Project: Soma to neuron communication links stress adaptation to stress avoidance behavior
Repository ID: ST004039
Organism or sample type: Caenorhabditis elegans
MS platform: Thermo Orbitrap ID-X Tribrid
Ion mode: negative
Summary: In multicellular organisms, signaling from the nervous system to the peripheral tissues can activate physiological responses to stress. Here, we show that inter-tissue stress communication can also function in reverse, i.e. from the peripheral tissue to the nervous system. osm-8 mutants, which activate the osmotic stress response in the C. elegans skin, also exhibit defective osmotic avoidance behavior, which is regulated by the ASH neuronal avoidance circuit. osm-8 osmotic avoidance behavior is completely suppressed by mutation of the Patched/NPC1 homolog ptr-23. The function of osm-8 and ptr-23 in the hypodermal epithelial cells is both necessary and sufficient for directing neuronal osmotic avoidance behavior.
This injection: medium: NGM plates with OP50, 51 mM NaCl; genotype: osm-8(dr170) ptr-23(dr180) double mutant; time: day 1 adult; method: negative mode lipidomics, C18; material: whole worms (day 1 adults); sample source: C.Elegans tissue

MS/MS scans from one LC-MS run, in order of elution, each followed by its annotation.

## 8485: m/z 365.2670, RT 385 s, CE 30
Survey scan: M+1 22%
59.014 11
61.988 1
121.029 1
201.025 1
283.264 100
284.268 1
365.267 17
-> Composition C20H38NaO4-; not identified further. Another ion of the same compound would help confirm this. Confidence 0.94.
Assigned peaks: 365.267: C20H38NaO4- (precursor) | 283.264: C18H35O2- (loss of C2H3NaO2) | 59.014: C2H3O2-

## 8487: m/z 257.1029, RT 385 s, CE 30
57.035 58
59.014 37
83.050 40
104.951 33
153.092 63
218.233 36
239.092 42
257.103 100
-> Composition C12H17O6-; not identified further. Confidence 0.95.
Assigned peaks: 257.103: C12H17O6- (precursor) | 239.092: C12H15O5- (loss of H2O) | 153.092: C9H13O2- | 83.050: C5H7O- | 59.014: C2H3O2- | 57.035: C3H5O-

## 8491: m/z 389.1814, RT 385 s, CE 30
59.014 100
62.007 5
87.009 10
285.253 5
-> Composition C18H29O9-; not identified further. Confidence 0.94.
Assigned peaks: 87.009: C3H3O3- | 59.014: C2H3O2-

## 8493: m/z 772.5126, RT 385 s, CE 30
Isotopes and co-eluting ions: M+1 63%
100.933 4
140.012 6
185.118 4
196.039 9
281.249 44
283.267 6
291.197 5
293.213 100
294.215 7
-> Tentative: PE 36:3;O2 (C41H76NO10P, [M-H]-).
Assigned peaks: 293.213: C18H29O3- | 291.197: C18H27O3- | 281.249: C18H33O2- | 196.039: C5H11NO5P- | 185.118: C10H17O3- | 140.012: C2H7NO4P-

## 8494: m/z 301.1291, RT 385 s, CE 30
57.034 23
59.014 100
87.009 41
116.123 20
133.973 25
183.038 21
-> Composition C14H21O7-; not identified further. Confidence 0.98.
Assigned peaks: 87.009: C3H3O3- | 59.014: C2H3O2- | 57.034: C3H5O-

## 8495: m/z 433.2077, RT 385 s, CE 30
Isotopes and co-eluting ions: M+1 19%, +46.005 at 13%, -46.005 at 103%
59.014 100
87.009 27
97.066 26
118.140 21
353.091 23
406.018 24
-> Composition C20H33O10-; not identified further. Confidence 0.91.
Assigned peaks: 97.066: C6H9O- | 87.009: C3H3O3- | 59.014: C2H3O2-

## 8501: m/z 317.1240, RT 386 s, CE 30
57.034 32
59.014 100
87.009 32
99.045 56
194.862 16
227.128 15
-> Composition C14H21O8-; not identified further. Confidence 0.95.
Assigned peaks: 99.045: C5H7O2- | 87.009: C3H3O3- | 59.014: C2H3O2- | 57.034: C3H5O-

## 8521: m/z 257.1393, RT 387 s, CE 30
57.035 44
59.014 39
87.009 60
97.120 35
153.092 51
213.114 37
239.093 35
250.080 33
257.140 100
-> Composition C13H21O5-; not identified further. Confidence 0.98.
Assigned peaks: 257.140: C13H21O5- (precursor) | 213.114: C11H17O4- (loss of C2H4O) | 153.092: C9H13O2- | 87.009: C3H3O3- | 59.014: C2H3O2- | 57.035: C3H5O-

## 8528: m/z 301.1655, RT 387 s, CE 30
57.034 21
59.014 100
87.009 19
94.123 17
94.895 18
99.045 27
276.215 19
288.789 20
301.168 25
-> Composition C15H25O6-; not identified further. Confidence 1.00.
Assigned peaks: 301.168: C15H25O6- (precursor) | 99.045: C5H7O2- | 87.009: C3H3O3- | 59.014: C2H3O2- | 57.034: C3H5O-

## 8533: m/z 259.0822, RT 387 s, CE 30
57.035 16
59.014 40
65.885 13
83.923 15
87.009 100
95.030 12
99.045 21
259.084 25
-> Composition C11H15O7-; not identified further. Confidence 0.99.
Assigned peaks: 259.084: C11H15O7- (precursor) | 99.045: C5H7O2- | 87.009: C3H3O3- | 59.014: C2H3O2- | 57.035: C3H5O-

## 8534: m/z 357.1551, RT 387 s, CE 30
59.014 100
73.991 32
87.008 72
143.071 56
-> Composition C17H25O8-; not identified further. Confidence 0.91.
Assigned peaks: 143.071: C7H11O3- | 87.008: C3H3O3- | 59.014: C2H3O2-

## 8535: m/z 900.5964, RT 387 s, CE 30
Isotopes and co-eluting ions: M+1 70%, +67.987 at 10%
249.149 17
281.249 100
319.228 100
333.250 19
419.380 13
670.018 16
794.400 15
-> Not annotated.

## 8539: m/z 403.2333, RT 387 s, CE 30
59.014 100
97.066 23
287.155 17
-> Composition C20H35O8-; not identified further. Confidence 0.94.
Assigned peaks: 97.066: C6H9O- | 59.014: C2H3O2-

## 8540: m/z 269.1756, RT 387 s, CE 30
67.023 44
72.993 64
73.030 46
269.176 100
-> Composition C15H25O4-; not identified further. Confidence 0.93.
Assigned peaks: 269.176: C15H25O4- (precursor) | 73.030: C3H5O2- | 72.993: C2HO3-

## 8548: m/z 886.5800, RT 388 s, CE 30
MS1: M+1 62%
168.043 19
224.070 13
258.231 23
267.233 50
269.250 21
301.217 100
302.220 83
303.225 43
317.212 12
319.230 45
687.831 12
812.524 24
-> No annotation.

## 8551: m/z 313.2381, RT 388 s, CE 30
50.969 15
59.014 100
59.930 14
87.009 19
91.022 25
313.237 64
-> Composition C18H33O4-; not identified further. Confidence 0.97.
Assigned peaks: 313.237: C18H33O4- (precursor) | 87.009: C3H3O3- | 59.014: C2H3O2-

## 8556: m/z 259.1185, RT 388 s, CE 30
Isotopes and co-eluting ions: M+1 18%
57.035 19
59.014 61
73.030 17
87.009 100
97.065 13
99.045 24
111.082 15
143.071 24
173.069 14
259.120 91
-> Composition C12H19O6-; not identified further. Confidence 1.00.
Assigned peaks: 259.120: C12H19O6- (precursor) | 143.071: C7H11O3- | 111.082: C7H11O- | 99.045: C5H7O2- | 97.065: C6H9O- | 87.009: C3H3O3- | 73.030: C3H5O2- | 59.014: C2H3O2- | 57.035: C3H5O-

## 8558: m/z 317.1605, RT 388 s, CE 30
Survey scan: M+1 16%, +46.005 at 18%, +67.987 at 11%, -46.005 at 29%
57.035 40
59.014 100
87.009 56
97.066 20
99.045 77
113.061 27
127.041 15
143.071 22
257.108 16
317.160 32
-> Composition C15H25O7-; not identified further. Confidence 0.92.
Assigned peaks: 317.160: C15H25O7- (precursor) | 143.071: C7H11O3- | 127.041: C6H7O3- | 113.061: C6H9O2- | 99.045: C5H7O2- | 97.066: C6H9O- | 87.009: C3H3O3- | 59.014: C2H3O2- | 57.035: C3H5O-

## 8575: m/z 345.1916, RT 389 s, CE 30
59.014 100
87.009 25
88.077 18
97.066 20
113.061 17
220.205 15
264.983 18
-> Composition C17H29O7-; not identified further. Confidence 0.97.
Assigned peaks: 113.061: C6H9O2- | 97.066: C6H9O- | 87.009: C3H3O3- | 59.014: C2H3O2-

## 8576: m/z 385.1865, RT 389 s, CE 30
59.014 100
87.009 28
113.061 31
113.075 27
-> Composition C19H29O8-; not identified further. Confidence 0.95.
Assigned peaks: 113.061: C6H9O2- | 87.009: C3H3O3- | 59.014: C2H3O2-
